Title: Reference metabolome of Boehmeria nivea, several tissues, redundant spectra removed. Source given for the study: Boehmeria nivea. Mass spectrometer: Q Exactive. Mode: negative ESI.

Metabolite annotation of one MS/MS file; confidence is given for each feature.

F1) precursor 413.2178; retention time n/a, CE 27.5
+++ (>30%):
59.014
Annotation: Ion formula C21H33O8-; adduct and structure open. Estimated probability 1.00.
Peak formulas, by exact mass: 59.014 C2H3O2-

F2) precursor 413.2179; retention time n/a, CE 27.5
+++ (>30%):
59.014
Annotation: Ion formula C21H33O8-; adduct and structure open. Estimated probability 1.00.
Peak formulas, by exact mass: 59.014 C2H3O2-

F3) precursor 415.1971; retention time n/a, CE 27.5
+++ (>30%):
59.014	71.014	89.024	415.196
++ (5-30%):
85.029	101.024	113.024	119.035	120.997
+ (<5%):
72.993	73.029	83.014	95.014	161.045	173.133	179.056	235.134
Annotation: Level 3: related to the [M-H]- ion of a known compound, CC1=C(COC2OC(CO)C(O)C(O)C2O)C(C(CO)C(=O)O)CC1, with +C4H6 (+54.0470 Da). Ion C20H31O9-, neutral C20H32O9.
Peak formulas, by exact mass: 59.014 C2H3O2-; 71.014 C3H3O2-; 72.993 C2HO3-; 73.029 C3H5O2-; 83.014 C4H3O2-; 85.029 C4H5O2-; 89.024 C3H5O3-; 95.014 C5H3O2-; 101.024 C4H5O3-; 113.024 C5H5O3-; 119.035 C4H7O4-; 161.045 C6H9O5-; 173.133 C13H17-; 179.056 C6H11O6-; 235.134 C14H19O3-; 415.196 C20H31O9- (precursor)

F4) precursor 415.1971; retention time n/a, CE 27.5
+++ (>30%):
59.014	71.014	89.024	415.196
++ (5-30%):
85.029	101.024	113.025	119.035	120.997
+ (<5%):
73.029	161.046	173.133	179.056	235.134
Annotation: Level 3: related to the [M-H]- ion of a known compound, CC1=C(COC2OC(CO)C(O)C(O)C2O)C(C(CO)C(=O)O)CC1, with +C4H6 (+54.0470 Da). Ion C20H31O9-, neutral C20H32O9.
Peak formulas, by exact mass: 59.014 C2H3O2-; 71.014 C3H3O2-; 73.029 C3H5O2-; 85.029 C4H5O2-; 89.024 C3H5O3-; 101.024 C4H5O3-; 113.025 C5H5O3-; 119.035 C4H7O4-; 161.046 C6H9O5-; 173.133 C13H17-; 179.056 C6H11O6-; 235.134 C14H19O3-; 415.196 C20H31O9- (precursor)

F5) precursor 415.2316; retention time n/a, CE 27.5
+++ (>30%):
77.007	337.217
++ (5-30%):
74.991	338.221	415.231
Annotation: Ion formula C25H35O3S-; adduct and structure open. Estimated probability 0.92.
Peak formulas, by exact mass: 74.991 C2H3OS-; 77.007 C2H5OS-; 337.217 C23H29O2- (C2H6OS lost); 415.231 C25H35O3S- (precursor)

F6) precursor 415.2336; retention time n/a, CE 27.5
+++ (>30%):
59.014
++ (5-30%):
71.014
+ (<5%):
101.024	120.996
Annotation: Ion formula C21H35O8-; adduct and structure open. Estimated probability 1.00.
Peak formulas, by exact mass: 59.014 C2H3O2-; 71.014 C3H3O2-

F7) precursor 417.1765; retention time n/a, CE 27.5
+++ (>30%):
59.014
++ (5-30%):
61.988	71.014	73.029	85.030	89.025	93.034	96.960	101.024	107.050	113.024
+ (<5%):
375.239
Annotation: Ion formula C19H29O10-; adduct and structure open. Estimated probability 1.00.
Peak formulas, by exact mass: 59.014 C2H3O2-; 71.014 C3H3O2-; 73.029 C3H5O2-; 85.030 C4H5O2-; 89.025 C3H5O3-; 93.034 C6H5O-; 101.024 C4H5O3-; 107.050 C7H7O-; 113.024 C5H5O3-

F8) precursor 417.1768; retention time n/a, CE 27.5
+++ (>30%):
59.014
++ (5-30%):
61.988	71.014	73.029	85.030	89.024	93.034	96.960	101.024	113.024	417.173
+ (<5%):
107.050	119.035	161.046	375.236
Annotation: Ion formula C19H29O10-; adduct and structure open. Estimated probability 1.00.
Peak formulas, by exact mass: 59.014 C2H3O2-; 71.014 C3H3O2-; 73.029 C3H5O2-; 85.030 C4H5O2-; 89.024 C3H5O3-; 93.034 C6H5O-; 101.024 C4H5O3-; 113.024 C5H5O3-; 417.173 C19H29O10- (precursor)

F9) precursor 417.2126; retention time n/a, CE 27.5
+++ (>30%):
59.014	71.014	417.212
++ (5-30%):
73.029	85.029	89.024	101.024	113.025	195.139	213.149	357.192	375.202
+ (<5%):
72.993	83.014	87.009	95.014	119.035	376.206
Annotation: Ion formula C20H33O9-; adduct and structure open. Estimated probability 1.00.
Peak formulas, by exact mass: 59.014 C2H3O2-; 71.014 C3H3O2-; 72.993 C2HO3-; 73.029 C3H5O2-; 83.014 C4H3O2-; 85.029 C4H5O2-; 87.009 C3H3O3-; 89.024 C3H5O3-; 95.014 C5H3O2-; 101.024 C4H5O3-; 113.025 C5H5O3-; 119.035 C4H7O4-; 195.139 C12H19O2-; 213.149 C12H21O3-; 417.212 C20H33O9- (precursor)

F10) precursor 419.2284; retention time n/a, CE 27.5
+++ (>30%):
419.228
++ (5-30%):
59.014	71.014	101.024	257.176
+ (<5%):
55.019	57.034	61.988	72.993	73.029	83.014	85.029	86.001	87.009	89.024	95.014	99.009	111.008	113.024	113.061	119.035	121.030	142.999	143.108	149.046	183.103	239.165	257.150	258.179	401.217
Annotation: Ion C20H35O9-, likely [M-H]- of C20H36O9; structure open. Estimated probability 0.92.
Peak formulas, by exact mass: 55.019 C3H3O-; 57.034 C3H5O-; 59.014 C2H3O2-; 71.014 C3H3O2-; 72.993 C2HO3-; 73.029 C3H5O2-; 83.014 C4H3O2-; 85.029 C4H5O2-; 87.009 C3H3O3-; 89.024 C3H5O3-; 95.014 C5H3O2-; 99.009 C4H3O3-; 101.024 C4H5O3-; 113.024 C5H5O3-; 113.061 C6H9O2-; 121.030 C7H5O2-; 143.108 C8H15O2-; 149.046 C5H9O5-; 183.103 C10H15O3-; 257.176 C14H25O4-; 419.228 C20H35O9- (precursor)

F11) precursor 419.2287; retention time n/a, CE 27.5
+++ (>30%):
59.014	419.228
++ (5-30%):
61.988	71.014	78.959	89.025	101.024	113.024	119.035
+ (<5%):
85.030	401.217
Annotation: Tentative composition C20H35O9-. Estimated probability 0.86.
Peak formulas, by exact mass: 59.014 C2H3O2-; 71.014 C3H3O2-; 85.030 C4H5O2-; 89.025 C3H5O3-; 101.024 C4H5O3-; 113.024 C5H5O3-; 119.035 C4H7O4-; 419.228 C20H35O9- (precursor)

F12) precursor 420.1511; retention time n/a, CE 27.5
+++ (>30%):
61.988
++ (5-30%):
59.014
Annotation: Level 4: C17H26NO11-.
Peak formulas, by exact mass: 59.014 C2H3O2-

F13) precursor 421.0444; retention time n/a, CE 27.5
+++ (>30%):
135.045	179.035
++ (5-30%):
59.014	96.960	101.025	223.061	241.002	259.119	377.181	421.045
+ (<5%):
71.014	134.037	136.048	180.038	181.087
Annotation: Ion C15H17O12S-, likely [M-H]- of C15H18O12S; structure open. Estimated probability 0.98.
Peak formulas, by exact mass: 59.014 C2H3O2-; 71.014 C3H3O2-; 96.960 HO4S-; 101.025 C4H5O3-; 135.045 C8H7O2-; 179.035 C9H7O4-; 181.087 C10H13O3-; 223.061 C11H11O5-; 241.002 C6H9O8S-; 421.045 C15H17O12S- (precursor)

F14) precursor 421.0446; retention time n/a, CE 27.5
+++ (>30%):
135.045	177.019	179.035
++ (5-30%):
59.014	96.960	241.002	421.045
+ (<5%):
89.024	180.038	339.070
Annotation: Ion C15H17O12S-, likely [M-H]- of C15H18O12S; structure open. Estimated probability 0.97.
Peak formulas, by exact mass: 59.014 C2H3O2-; 96.960 HO4S-; 135.045 C8H7O2-; 177.019 C9H5O4-; 179.035 C9H7O4-; 241.002 C6H9O8S-; 421.045 C15H17O12S- (precursor)

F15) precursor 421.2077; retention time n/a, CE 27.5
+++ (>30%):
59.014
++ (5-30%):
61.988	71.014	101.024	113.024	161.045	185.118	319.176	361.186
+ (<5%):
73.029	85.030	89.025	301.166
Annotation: Ion formula C19H33O10-; adduct and structure open. Estimated probability 0.99.
Peak formulas, by exact mass: 59.014 C2H3O2-; 71.014 C3H3O2-; 73.029 C3H5O2-; 85.030 C4H5O2-; 101.024 C4H5O3-; 113.024 C5H5O3-; 161.045 C6H9O5-; 185.118 C10H17O3-; 301.166 C15H25O6-

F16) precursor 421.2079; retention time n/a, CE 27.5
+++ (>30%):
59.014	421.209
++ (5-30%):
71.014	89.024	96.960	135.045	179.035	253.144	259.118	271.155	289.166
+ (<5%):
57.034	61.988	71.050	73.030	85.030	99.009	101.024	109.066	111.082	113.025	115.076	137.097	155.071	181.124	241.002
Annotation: Ion C19H33O10-, likely [M-H]- of C19H34O10; structure open. Estimated probability 0.98.
Peak formulas, by exact mass: 57.034 C3H5O-; 59.014 C2H3O2-; 71.014 C3H3O2-; 73.030 C3H5O2-; 89.024 C3H5O3-; 109.066 C7H9O-; 111.082 C7H11O-; 115.076 C6H11O2-; 135.045 C8H7O2-; 155.071 C8H11O3-; 179.035 C9H7O4-; 181.124 C11H17O2-; 253.144 C14H21O4-; 271.155 C14H23O5-; 289.166 C14H25O6-; 421.209 C19H33O10- (precursor)

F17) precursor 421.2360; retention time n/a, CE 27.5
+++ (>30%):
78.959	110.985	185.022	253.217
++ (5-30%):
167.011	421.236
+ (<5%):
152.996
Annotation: Ion C20H38O7P-, likely [M-H]- of C20H39O7P; structure open. Class: Glycerophospholipids. Estimated probability 0.93.
Peak formulas, by exact mass: 78.959 O3P-; 110.985 CH4O4P-; 167.011 C4H8O5P-; 185.022 C4H10O6P-; 253.217 C16H29O2-; 421.236 C20H38O7P- (precursor)
Candidates for C20H39O7P [M-H]-, with the chance of each: CCCCCCC=CCCCCCCCC(=O)OCC(O)COP(=O)(O)OC (in silico): 0.17; none of these: 0.83

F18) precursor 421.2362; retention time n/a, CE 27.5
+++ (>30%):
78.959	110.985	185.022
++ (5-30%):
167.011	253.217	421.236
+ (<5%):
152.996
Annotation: Ion C20H38O7P-, likely [M-H]- of C20H39O7P; structure open. Class: Glycerophospholipids. Estimated probability 0.93.
Peak formulas, by exact mass: 78.959 O3P-; 110.985 CH4O4P-; 152.996 C3H6O5P-; 167.011 C4H8O5P-; 185.022 C4H10O6P-; 253.217 C16H29O2-; 421.236 C20H38O7P- (precursor)
Candidates for C20H39O7P [M-H]-, with the chance of each: CCCCCCC=CCCCCCCCC(=O)OCC(O)COP(=O)(O)OC (in silico): 0.17; none of these: 0.83
